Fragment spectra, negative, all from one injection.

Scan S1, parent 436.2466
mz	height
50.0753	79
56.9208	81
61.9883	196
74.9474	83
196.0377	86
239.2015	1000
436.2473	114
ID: Level 3: LPE 15:1 | C20H40NO7P | [M-H]-. RT 2.0 min. Energy setting: 30.
Peaks:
m/z 436.2473 C20H39NO7P- (precursor)
m/z 239.2015 C15H27O2-
m/z 196.0377 C5H11NO5P-

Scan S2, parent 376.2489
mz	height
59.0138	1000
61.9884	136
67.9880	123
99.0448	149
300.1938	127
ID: Best ion formula, uncertain: C22H34NO4-. (p = 0.85). RT 2.0 min. Energy setting: 30.
Peaks:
m/z 99.0448 C5H7O2-
m/z 59.0138 C2H3O2-

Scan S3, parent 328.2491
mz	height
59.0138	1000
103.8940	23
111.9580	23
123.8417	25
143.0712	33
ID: Ion formula C18H34NO4-; adduct and structure open. (p = 0.92). RT 2.0 min. Energy setting: 30.
Peaks:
m/z 59.0138 C2H3O2-

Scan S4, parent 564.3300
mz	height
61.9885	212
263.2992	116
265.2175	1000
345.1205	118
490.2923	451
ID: Ion formula C27H51NO9P-; adduct and structure open. Class: Glycerophospholipids. (p = 0.99). RT 2.0 min. Energy setting: 30.
Peaks:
m/z 490.2923 C24H45NO7P- (loss of C3H6O2)
m/z 265.2175 C17H29O2-

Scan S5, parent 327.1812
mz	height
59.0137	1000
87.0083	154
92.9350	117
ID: Ion formula C17H27O6-; adduct and structure open. (p = 0.92). RT 2.1 min. Energy setting: 30.
Peaks:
m/z 87.0083 C3H3O3-
m/z 59.0137 C2H3O2-

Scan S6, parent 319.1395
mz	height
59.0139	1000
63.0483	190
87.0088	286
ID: Ion formula C14H23O8-; adduct and structure open. (p = 0.92). RT 2.3 min. Energy setting: 30.
Peaks:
m/z 87.0088 C3H3O3-
m/z 59.0139 C2H3O2-

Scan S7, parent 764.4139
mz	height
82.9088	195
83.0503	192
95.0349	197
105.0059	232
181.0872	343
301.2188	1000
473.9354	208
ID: No confident match or formula. RT 2.4 min. Energy setting: 30.

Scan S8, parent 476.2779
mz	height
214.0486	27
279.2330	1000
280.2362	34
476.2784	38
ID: Likely formula C23H44NO7P ([M-H]-, ion C23H43NO7P-). Class: Glycerophospholipids. (p = 1.00). RT 2.4 min. Energy setting: 30.
Peaks:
m/z 476.2784 C23H43NO7P- (precursor)
m/z 279.2330 C18H31O2-

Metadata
Acquired on: Thermo Orbitrap ID-X Tribrid
Method: negative mode lipidomics, C18
Run type: pooled QC
This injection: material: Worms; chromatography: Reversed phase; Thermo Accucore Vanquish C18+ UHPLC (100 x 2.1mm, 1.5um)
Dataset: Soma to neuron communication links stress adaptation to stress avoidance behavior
